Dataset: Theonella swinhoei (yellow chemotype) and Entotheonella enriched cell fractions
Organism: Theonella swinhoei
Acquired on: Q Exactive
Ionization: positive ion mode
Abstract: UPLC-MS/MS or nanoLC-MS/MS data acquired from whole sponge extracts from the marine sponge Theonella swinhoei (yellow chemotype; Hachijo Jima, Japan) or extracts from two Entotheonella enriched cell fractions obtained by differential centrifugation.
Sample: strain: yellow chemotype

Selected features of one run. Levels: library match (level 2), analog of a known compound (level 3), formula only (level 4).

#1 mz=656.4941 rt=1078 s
(59.0500, 29.7%) [C3H7O+];
(87.0559, 4.7%);
(88.0764, 38.4%);
(88.1129, 6.8%);
(103.0759, 12.8%) [C5H11O2+];
(171.1381, 7.8%) [C10H19O2+];
(227.2006, 100.0%) [C14H27O2+];
(228.2041, 16.5%);
(589.3935, 21.3%);
(590.3933, 8.2%)
Annotation?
Ion formula C33H70NO11+; adduct and structure open. (p = 0.98)

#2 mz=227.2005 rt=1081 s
(57.0708, 10.2%) [C4H9+];
(67.0551, 1.9%) [C5H7+];
(71.0863, 6.7%) [C5H11+];
(73.0292, 1.9%) [C3H5O2+];
(81.0706, 2.6%) [C6H9+];
(83.0862, 2.6%) [C6H11+];
(85.1019, 4.9%) [C6H13+];
(95.0862, 5.8%) [C7H11+];
(109.1016, 3.0%) [C8H13+];
(227.2006, 100.0%) [precursor]
What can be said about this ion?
Ion formula C14H27O2+; adduct and structure open. Likely class: Fatty Acyls. May be an in-source fragment. (p = 1.00)

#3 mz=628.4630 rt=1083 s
(57.0706, 1.1%);
(59.0500, 16.3%) [C3H7O+];
(89.0603, 2.1%);
(95.0859, 1.0%);
(103.0758, 14.1%) [C5H11O2+];
(133.0862, 1.1%);
(147.1015, 1.6%);
(227.2005, 100.0%) [C14H27O2+];
(228.2039, 15.4%);
(229.2066, 1.2%)
What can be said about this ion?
Likely formula C31H62O11 ([M+NH4]+, ion C31H66NO11+). (p = 0.97).
Chance of each structure for C31H62O11 [M+NH4]+: 0.58 CCCCCCCCCCCC(=O)OCCOCCOCCOCCOCCOCCOCCOCCOCCOC; 0.42 not listed

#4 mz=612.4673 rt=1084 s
(59.0500, 15.3%) [C3H7O+];
(81.0706, 1.0%);
(88.0762, 5.8%);
(88.1126, 1.9%);
(89.0603, 4.3%) [C4H9O2+];
(100.0762, 3.0%);
(103.0759, 10.8%) [C5H11O2+];
(227.2006, 100.0%) [C14H27O2+];
(228.2038, 16.2%);
(545.3647, 2.2%)
What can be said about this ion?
Likely formula C31H62O10 ([M+NH4]+, ion C31H66NO10+). (p = 0.98).
Chance of each structure for C31H62O10 [M+NH4]+: 0.48 CCCCCCCCCCCC(=O)OCCOCCOCCOCCOCCOCCOCCOCCOC(C)C; 0.52 not listed

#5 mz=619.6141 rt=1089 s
(57.0708, 45.6%) [C4H9+];
(69.0707, 75.0%) [C5H9+];
(81.0705, 51.4%) [C6H9+];
(83.0862, 100.0%) [C6H11+];
(95.0861, 60.5%) [C7H11+];
(97.1017, 93.8%) [C7H13+];
(109.1016, 40.7%) [C8H13+];
(111.1172, 51.2%) [C8H15+];
(121.1015, 43.1%) [C9H13+];
(135.1170, 52.4%) [C10H15+]
Best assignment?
Ion formula C40H79N2O2+; adduct and structure open. (p = 0.95)

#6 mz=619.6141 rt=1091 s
(57.0708, 45.8%) [C4H9+];
(69.0707, 74.7%) [C5H9+];
(81.0705, 52.3%) [C6H9+];
(83.0862, 100.0%) [C6H11+];
(95.0861, 63.9%) [C7H11+];
(97.1017, 100.0%) [C7H13+];
(109.1016, 42.4%) [C8H13+];
(111.1172, 49.7%) [C8H15+];
(121.1015, 43.0%) [C9H13+];
(135.1170, 53.1%) [C10H15+]
Best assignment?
Ion formula C40H79N2O2+; adduct and structure open. (p = 0.95)

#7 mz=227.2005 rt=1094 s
(57.0708, 11.3%) [C4H9+];
(67.0550, 3.1%) [C5H7+];
(71.0863, 6.8%) [C5H11+];
(81.0705, 4.5%) [C6H9+];
(83.0862, 4.8%) [C6H11+];
(85.1018, 5.4%) [C6H13+];
(95.0861, 10.2%) [C7H11+];
(97.1017, 3.2%) [C7H13+];
(109.1017, 6.2%) [C8H13+];
(227.2006, 100.0%) [precursor]
Identity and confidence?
Ion formula C14H27O2+; adduct and structure open. Likely class: Fatty Acyls. (p = 1.00)

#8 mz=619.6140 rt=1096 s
(57.0708, 44.9%) [C4H9+];
(69.0707, 74.0%) [C5H9+];
(81.0705, 50.0%) [C6H9+];
(83.0862, 100.0%) [C6H11+];
(95.0861, 60.0%) [C7H11+];
(97.1017, 97.4%) [C7H13+];
(109.1016, 39.8%) [C8H13+];
(111.1172, 50.2%) [C8H15+];
(121.1015, 41.9%) [C9H13+];
(135.1170, 51.8%) [C10H15+]
What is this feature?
Ion formula C40H79N2O2+; adduct and structure open. (p = 0.95)

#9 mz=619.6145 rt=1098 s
(57.0708, 45.7%) [C4H9+];
(69.0707, 74.2%) [C5H9+];
(81.0705, 50.3%) [C6H9+];
(83.0862, 100.0%) [C6H11+];
(95.0861, 61.0%) [C7H11+];
(97.1018, 97.2%) [C7H13+];
(109.1016, 42.5%) [C8H13+];
(111.1172, 49.8%) [C8H15+];
(121.1015, 42.4%) [C9H13+];
(135.1171, 50.9%) [C10H15+]
Best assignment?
Ion formula C40H79N2O2+; adduct and structure open. (p = 0.95)

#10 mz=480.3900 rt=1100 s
(57.0708, 30.4%) [C4H9+];
(69.0343, 14.1%) [C4H5O+];
(71.0863, 33.3%) [C5H11+];
(75.0448, 21.8%) [C3H7O2+];
(85.1018, 24.2%) [C6H13+];
(97.0290, 46.7%) [C5H5O2+];
(115.0394, 17.1%) [C5H7O3+];
(153.0548, 14.4%) [C8H9O3+];
(227.2006, 100.0%) [C14H27O2+];
(228.2040, 16.8%)
What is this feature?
Likely formula C25H50O7 ([M+NH4]+, ion C25H54NO7+). (p = 0.94).
Chance of each structure for C25H50O7 [M+NH4]+: 0.19 sacrotride A, CCCCCCC(C)CCCCCCCCCOCC(O)COC1C(O)C(O)C(O)C1O; 0.81 not listed

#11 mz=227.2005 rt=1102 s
(57.0708, 11.5%) [C4H9+];
(67.0550, 4.0%) [C5H7+];
(71.0863, 7.5%) [C5H11+];
(81.0706, 6.5%) [C6H9+];
(83.0862, 6.4%) [C6H11+];
(85.1019, 4.9%) [C6H13+];
(95.0862, 14.5%) [C7H11+];
(97.1018, 4.1%) [C7H13+];
(109.1016, 8.4%) [C8H13+];
(227.2007, 100.0%) [precursor]
Best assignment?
Ion formula C14H27O2+; adduct and structure open. Likely class: Fatty Acyls. May be an in-source fragment. (p = 1.00)

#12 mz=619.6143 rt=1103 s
(57.0708, 44.9%) [C4H9+];
(69.0707, 68.4%) [C5H9+];
(81.0705, 51.6%) [C6H9+];
(83.0862, 100.0%) [C6H11+];
(95.0861, 60.3%) [C7H11+];
(97.1017, 97.9%) [C7H13+];
(109.1016, 41.9%) [C8H13+];
(111.1172, 48.3%) [C8H15+];
(121.1015, 43.9%) [C9H13+];
(135.1170, 52.1%) [C10H15+]
Best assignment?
Ion formula C40H79N2O2+; adduct and structure open. (p = 0.95)

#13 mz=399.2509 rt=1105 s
(73.0292, 10.3%) [C3H5O2+];
(74.0972, 9.0%);
(89.0603, 8.2%);
(109.1015, 7.9%) [C8H13+];
(119.0856, 11.1%) [C9H11+];
(171.0054, 39.2%);
(189.0161, 100.0%) [C8H6NaO4+];
(190.0191, 7.6%);
(301.1409, 69.8%) [C16H22NaO4+ (C7H14 lost)];
(302.1451, 18.1%)
Which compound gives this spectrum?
Likely formula C23H36O4 ([M+Na]+, ion C23H36NaO4+). Likely class: Benzene and substituted derivatives. (p = 0.91).
Chance of each structure for C23H36O4 [M+Na]+: 0.06 2-O-heptan-2-yl 1-O-octyl benzene-1,2-dicarboxylate, CCCCCCCCOC(=O)c1ccccc1C(=O)OC(C)CCCCC; 0.06 CCCCCCCCOC(=O)c1ccccc1C(=O)OC(C(C)C)C(C)C; 0.05 2-O-heptan-4-yl 1-O-octyl benzene-1,2-dicarboxylate, CCCCCCCCOC(=O)c1ccccc1C(=O)OC(CCC)CCC; 0.04 1-O-heptyl 2-O-octyl benzene-1,2-dicarboxylate, CCCCCCCCOC(=O)c1ccccc1C(=O)OCCCCCCC (in silico); 0.03 CCCCCCCCOC(=O)c1ccccc1C(=O)OC(C)CCC(C)C; 0.76 not listed

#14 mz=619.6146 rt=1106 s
(57.0708, 57.6%) [C4H9+];
(69.0707, 79.5%) [C5H9+];
(71.0863, 45.2%) [C5H11+];
(81.0705, 52.2%) [C6H9+];
(83.0862, 100.0%) [C6H11+];
(95.0861, 64.0%) [C7H11+];
(97.1017, 96.7%) [C7H13+];
(109.1016, 47.3%) [C8H13+];
(111.1172, 51.8%) [C8H15+];
(135.1170, 52.0%) [C10H15+]
Best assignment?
Ion formula C40H79N2O2+; adduct and structure open. (p = 0.95)

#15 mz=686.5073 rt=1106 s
(72.0452, 8.4%);
(87.0447, 1.5%);
(89.0603, 18.0%) [C4H9O2+];
(100.0762, 30.8%);
(101.0794, 2.4%);
(133.0861, 5.9%);
(195.0839, 3.1%);
(255.2318, 100.0%) [C16H31O2+];
(256.2350, 18.2%);
(257.2380, 1.6%)
What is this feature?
Ion formula C34H72NO12+; adduct and structure open. Likely class: Fatty Acyls. (p = 0.99)

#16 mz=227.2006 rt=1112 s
(57.0707, 11.6%) [C4H9+];
(67.0550, 2.6%) [C5H7+];
(71.0864, 7.1%) [C5H11+];
(81.0706, 4.2%) [C6H9+];
(83.0862, 3.8%) [C6H11+];
(85.1018, 4.8%) [C6H13+];
(95.0861, 8.1%) [C7H11+];
(97.1017, 2.5%) [C7H13+];
(109.1015, 4.1%) [C8H13+];
(227.2005, 100.0%) [precursor]
Identity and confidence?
Ion formula C14H27O2+; adduct and structure open. Likely class: Fatty Acyls. (p = 1.00)

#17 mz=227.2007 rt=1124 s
(57.0707, 11.8%) [C4H9+];
(67.0550, 6.8%) [C5H7+];
(71.0863, 8.3%) [C5H11+];
(81.0705, 12.5%) [C6H9+];
(83.0862, 16.2%) [C6H11+];
(90.9772, 6.6%);
(95.0861, 29.5%) [C7H11+];
(97.1016, 8.5%) [C7H13+];
(109.1017, 14.2%) [C8H13+];
(227.2005, 100.0%) [precursor]
What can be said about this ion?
Ion formula C14H27O2+; adduct and structure open. (p = 1.00)

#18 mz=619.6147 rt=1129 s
(57.0708, 47.3%) [C4H9+];
(69.0707, 78.3%) [C5H9+];
(81.0705, 52.9%) [C6H9+];
(83.0862, 95.0%) [C6H11+];
(95.0861, 65.4%) [C7H11+];
(97.1017, 100.0%) [C7H13+];
(109.1015, 44.0%) [C8H13+];
(111.1172, 52.5%) [C8H15+];
(121.1015, 45.9%) [C9H13+];
(135.1170, 56.5%) [C10H15+]
What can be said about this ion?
Ion formula C40H79N2O2+; adduct and structure open. (p = 0.95)

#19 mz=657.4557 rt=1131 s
(59.0500, 1.4%) [C3H7O+];
(89.0603, 1.4%);
(113.0599, 1.4%) [C6H9O2+];
(227.2007, 0.9%) [C14H27O2+];
(457.2762, 1.6%);
(513.3401, 1.7%) [C26H50NaO8+];
(657.4539, 100.0%) [precursor]
Best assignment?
Likely formula C34H66O10 ([M+Na]+, ion C34H66NaO10+). Likely class: Fatty Acyls. Another ion of the same compound would help confirm this. (p = 0.92)

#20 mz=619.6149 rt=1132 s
(57.0707, 49.5%) [C4H9+];
(69.0707, 82.0%) [C5H9+];
(81.0705, 50.9%) [C6H9+];
(83.0862, 98.1%) [C6H11+];
(95.0861, 64.6%) [C7H11+];
(97.1017, 100.0%) [C7H13+];
(111.1172, 52.6%) [C8H15+];
(121.1014, 44.4%) [C9H13+];
(135.1169, 53.9%) [C10H15+];
(310.3102, 48.2%) [C20H40NO+]
What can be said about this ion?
Ion formula C40H79N2O2+; adduct and structure open. (p = 0.95)

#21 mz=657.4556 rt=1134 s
(59.0500, 0.7%) [C3H7O+];
(59.0612, 2.2%);
(89.0603, 1.4%);
(113.0600, 1.2%) [C6H9O2+];
(171.1381, 0.8%) [C10H19O2+];
(227.2006, 3.1%) [C14H27O2+];
(228.2038, 1.0%);
(457.2770, 1.9%) [C22H42NaO8+];
(513.3399, 1.9%) [C26H50NaO8+];
(657.4542, 100.0%) [precursor]
What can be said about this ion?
Likely formula C34H66O10 ([M+Na]+, ion C34H66NaO10+). Likely class: Fatty Acyls. Another ion of the same compound would help confirm this. (p = 0.92)

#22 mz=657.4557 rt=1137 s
(59.0499, 0.9%) [C3H7O+];
(89.0603, 1.0%);
(113.0601, 1.2%) [C6H9O2+];
(227.2004, 1.5%) [C14H27O2+];
(228.2039, 0.7%);
(457.2762, 2.1%);
(458.2803, 0.5%);
(513.3390, 2.2%) [C26H50NaO8+];
(514.3427, 0.6%);
(657.4541, 100.0%) [precursor]
Identity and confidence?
Likely formula C34H66O10 ([M+Na]+, ion C34H66NaO10+). Likely class: Fatty Acyls. Another ion of the same compound would help confirm this. (p = 0.92)

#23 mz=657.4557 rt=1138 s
(59.0499, 0.5%) [C3H7O+];
(89.0602, 0.9%);
(113.0600, 1.1%) [C6H9O2+];
(227.2005, 2.8%) [C14H27O2+];
(228.2034, 0.7%);
(457.2762, 1.9%);
(458.2786, 0.6%);
(513.3401, 1.8%) [C26H50NaO8+];
(514.3442, 0.6%);
(657.4539, 100.0%) [precursor]
Identity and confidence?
Likely formula C34H66O10 ([M+Na]+, ion C34H66NaO10+). Likely class: Fatty Acyls. Another ion of the same compound would help confirm this. (p = 0.92)

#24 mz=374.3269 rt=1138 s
(56.0504, 18.2%);
(57.0343, 5.4%);
(86.0607, 23.1%) [C4H8NO+];
(95.0860, 4.7%) [C7H11+];
(104.0711, 100.0%) [C4H10NO2+];
(105.0745, 4.7%);
(122.0815, 91.3%) [C4H12NO3+];
(284.2946, 11.2%);
(356.3157, 66.0%) [C21H42NO3+ (H2O lost)];
(357.3192, 18.1%)
What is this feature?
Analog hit: Thr-C17:0 | CCCCCCCCCCCCCCCCC(=O)NC(C(=O)O)C(C)O | [M+H]+ | delta +2.0157 | +H2. That gives C21H43NO4 ([M+H]+). Treat the relationship as a lead only.

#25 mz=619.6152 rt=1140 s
(57.0707, 25.8%) [C4H9+];
(69.0707, 38.4%) [C5H9+];
(81.0705, 25.8%) [C6H9+];
(83.0862, 46.8%) [C6H11+];
(95.0861, 29.4%) [C7H11+];
(97.1017, 43.4%) [C7H13+];
(111.1172, 24.7%) [C8H15+];
(135.1169, 25.4%) [C10H15+];
(310.3102, 100.0%) [C20H40NO+];
(311.3134, 26.0%)
What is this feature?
Ion formula C40H79N2O2+; adduct and structure open. (p = 0.95)

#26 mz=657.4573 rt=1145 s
(57.0708, 2.7%);
(59.0500, 3.8%) [C3H7O+];
(69.0342, 4.7%) [C4H5O+];
(71.0863, 6.3%) [C5H11+];
(85.1019, 3.5%) [C6H13+];
(89.0601, 3.0%);
(113.0601, 77.6%) [C6H9O2+];
(114.0633, 5.5%);
(247.2053, 3.1%);
(657.4542, 100.0%) [precursor]
Which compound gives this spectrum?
Likely formula C34H66O10 ([M+Na]+, ion C34H66NaO10+). Likely class: Fatty Acyls. Another ion of the same compound would help confirm this. (p = 0.91)

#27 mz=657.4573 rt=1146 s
(57.0707, 3.8%);
(59.0500, 4.7%) [C3H7O+];
(69.0343, 5.4%) [C4H5O+];
(71.0863, 6.8%) [C5H11+];
(85.1017, 3.5%);
(89.0604, 4.6%);
(113.0601, 100.0%) [C6H9O2+];
(114.0634, 5.1%);
(247.2059, 5.1%) [C17H27O+];
(657.4547, 89.2%) [precursor]
What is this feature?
Likely formula C34H66O10 ([M+Na]+, ion C34H66NaO10+). Likely class: Fatty Acyls. Another ion of the same compound would help confirm this. (p = 0.90)

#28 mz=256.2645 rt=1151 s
(57.0708, 1.3%) [C4H9+];
(71.0864, 1.0%) [C5H11+];
(74.0972, 12.7%) [C4H12N+];
(85.1020, 0.6%) [C6H13+];
(89.0604, 4.0%);
(95.0861, 0.8%) [C7H11+];
(109.1018, 0.6%) [C8H13+];
(133.0862, 1.9%);
(254.2478, 2.2%);
(256.2636, 100.0%) [precursor]
What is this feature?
Likely formula C16H33NO ([M+H]+, ion C16H34NO+). Likely class: Fatty Acyls. (p = 0.94).
Chance of each structure for C16H33NO [M+H]+: 0.30 N,N-Diethyldodecanamide, CCCCCCCCCCCC(=O)N(CC)CC; 0.70 not listed

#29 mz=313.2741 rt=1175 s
(57.0344, 30.0%) [C3H5O+];
(57.0708, 100.0%) [C4H9+];
(69.0707, 20.2%) [C5H9+];
(71.0863, 94.8%) [C5H11+];
(81.0705, 27.4%) [C6H9+];
(83.0862, 26.4%) [C6H11+];
(85.1018, 62.5%) [C6H13+];
(95.0861, 47.5%) [C7H11+];
(109.1016, 24.2%) [C8H13+];
(313.2735, 26.6%) [precursor]
Best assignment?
Ion formula C19H37O3+; adduct and structure open. Likely class: Glycerolipids. (p = 1.00)

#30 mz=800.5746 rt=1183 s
(57.0708, 18.5%) [C4H9+];
(71.0863, 25.1%) [C5H11+];
(89.0604, 2.8%);
(149.0235, 100.0%) [C8H5O3+];
(150.0268, 11.1%);
(167.0341, 16.0%) [C8H7O4+];
(171.1381, 96.6%) [C10H19O2+];
(172.1414, 10.9%);
(199.1694, 97.9%) [C12H23O2+];
(200.1728, 12.5%)
Identity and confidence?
Likely formula C40H78O14 ([M+NH4]+, ion C40H82NO14+). (p = 0.91).
Chance of each structure for C40H78O14 [M+NH4]+: 0.47 CCCCCCCCCC(=O)OCCOCCOCCOCCOCCOCCOCCOCCOCCOCCOCCOC(=O)CCCCCCC; 0.18 CCCCCCCCCCCC(=O)OCCOCCOCCOCCOCCOCCOCCOCCOCCOCCOCCOC(=O)CCCCC; 0.08 CCCCCCCCCC(=O)OCCOCCOCCOCCOCCOCCOCCOCCOCCOCCOCCOC(=O)C(CC)CCCC; 0.27 not listed

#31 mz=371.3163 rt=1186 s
(57.0708, 24.9%) [C4H9+ (*CCCC)];
(71.0863, 38.1%) [C5H11+];
(83.0498, 6.8%) [C5H7O+];
(101.0602, 66.8%) [C5H9O2+];
(111.0445, 54.1%) [C6H7O2+];
(116.0709, 5.3%);
(129.0549, 100.0%) [C6H9O3+];
(130.0583, 7.5%);
(147.0652, 86.9%) [C6H11O4+];
(148.0685, 5.4%)
Best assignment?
[M+H]+ of Di(2-ethylhexyl) adipate (C22H42O4); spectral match. CCCCC(CC)COC(=O)CCCCC(=O)OCC(CC)CCCC. Class: Lipids and lipid-like molecules > Fatty Acyls.

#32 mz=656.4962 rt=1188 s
(57.0706, 1.0%);
(59.0500, 18.0%) [C3H7O+];
(71.0863, 1.2%);
(89.0603, 2.4%);
(95.0861, 1.1%);
(103.0758, 14.6%) [C5H11O2+];
(147.1016, 1.7%);
(255.2318, 100.0%) [C16H31O2+];
(256.2350, 20.2%);
(257.2378, 2.2%)
What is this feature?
Likely formula C33H66O11 ([M+NH4]+, ion C33H70NO11+). (p = 0.99).
Chance of each structure for C33H66O11 [M+NH4]+: 0.21 CCCCCCCCCCCCCC(=O)OCCOCCOCCOCCOCCOCCOCCOCCOCCOC (in silico); 0.79 not listed

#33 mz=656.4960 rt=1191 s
(59.0500, 18.1%) [C3H7O+];
(89.0604, 3.2%);
(103.0758, 14.8%) [C5H11O2+];
(133.0861, 1.1%);
(147.1017, 1.7%);
(255.2318, 100.0%) [C16H31O2+];
(256.2351, 17.8%);
(257.2380, 1.6%);
(311.2943, 5.4%) [C20H39O2+];
(312.2976, 1.5%)
Best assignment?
Likely formula C33H66O11 ([M+NH4]+, ion C33H70NO11+). (p = 0.99).
Chance of each structure for C33H66O11 [M+NH4]+: 0.21 CCCCCCCCCCCCCC(=O)OCCOCCOCCOCCOCCOCCOCCOCCOCCOC (in silico); 0.79 not listed

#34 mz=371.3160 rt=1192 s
(57.0708, 23.7%) [C4H9+ (*CCCC)];
(71.0864, 37.9%) [C5H11+];
(83.0499, 5.2%) [C5H7O+];
(101.0603, 67.4%) [C5H9O2+];
(111.0445, 54.8%) [C6H7O2+];
(129.0549, 100.0%) [C6H9O3+];
(130.0581, 5.9%);
(147.0653, 89.3%) [C6H11O4+];
(148.0688, 6.2%);
(369.4287, 6.1%)
Identity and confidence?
Di(2-ethylhexyl) adipate, C22H42O4, [M+H]+, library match (level 2). SMILES C(=O)(CCCCC(=O)OCC(CC)CCCC)OCC(CC)CCCC. Belongs to Fatty Acyls.

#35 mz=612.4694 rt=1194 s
(59.0500, 14.0%) [C3H7O+];
(89.0603, 2.0%);
(103.0758, 12.3%) [C5H11O2+];
(147.1017, 1.4%);
(255.2319, 100.0%) [C16H31O2+];
(256.2352, 17.7%);
(257.2382, 1.8%);
(311.2940, 1.1%)
Identity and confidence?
Likely formula C31H62O10 ([M+NH4]+, ion C31H66NO10+). Likely class: Fatty Acyls. (p = 0.99).
Chance of each structure for C31H62O10 [M+NH4]+: 0.20 CCCCCCCCCCCCCC(=O)OCCOCCOCCOCCOCCOCCOCCOCCOC (in silico); 0.80 not listed

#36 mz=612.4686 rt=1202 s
(57.0707, 4.0%) [C4H9+];
(59.0500, 14.2%) [C3H7O+];
(71.0863, 4.2%) [C5H11+];
(89.0603, 4.3%) [C4H9O2+];
(103.0758, 13.5%) [C5H11O2+];
(255.2317, 100.0%) [C16H31O2+];
(256.2353, 19.8%);
(257.2385, 2.0%);
(311.2943, 21.6%) [C20H39O2+];
(312.2972, 5.1%)
Best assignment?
Likely formula C31H62O10 ([M+NH4]+, ion C31H66NO10+). Likely class: Fatty Acyls. (p = 0.97).
Chance of each structure for C31H62O10 [M+NH4]+: 0.20 CCCCCCCCCCCCCC(=O)OCCOCCOCCOCCOCCOCCOCCOCCOC (in silico); 0.80 not listed

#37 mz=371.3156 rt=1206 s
(55.0551, 5.2%) [C4H7+];
(57.0708, 24.8%) [C4H9+ (*CCCC)];
(71.0863, 34.6%) [C5H11+];
(83.0498, 7.2%) [C5H7O+];
(101.0602, 74.6%) [C5H9O2+];
(111.0445, 54.6%) [C6H7O2+];
(129.0549, 100.0%) [C6H9O3+];
(130.0581, 6.7%);
(147.0652, 81.3%) [C6H11O4+];
(148.0686, 6.2%)
Identity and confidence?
Level 2: Di(2-ethylhexyl) adipate | C22H42O4 | [M+H]+ | CCCCC(CC)COC(=O)CCCCC(=O)OCC(CC)CCCC. Belongs to Lipids and lipid-like molecules / Fatty Acyls.

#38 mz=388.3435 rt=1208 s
(57.0708, 20.4%) [C4H9+];
(71.0863, 30.0%) [C5H11+];
(101.0602, 47.2%) [C5H9O2+];
(104.0710, 9.3%);
(111.0444, 47.2%) [C6H7O2+];
(122.0815, 9.9%);
(129.0549, 100.0%) [C6H9O3+];
(130.0582, 6.8%);
(147.0652, 89.4%) [C6H11O4+];
(370.3311, 6.3%) [C22H44NO3+ (H2O lost)]
What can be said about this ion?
Di(2-ethylhexyl) adipate, CCCCC(CC)COC(=O)CCCCC(=O)OCC(CC)CCCC or a close isomer (C22H42O4, [M+NH4]+). Likely class: Fatty Acyls. (p = 0.94).
Chance of each structure for C22H42O4 [M+NH4]+: 0.46 Di(2-ethylhexyl) adipate, CCCCC(CC)COC(=O)CCCCC(=O)OCC(CC)CCCC; 0.54 not listed
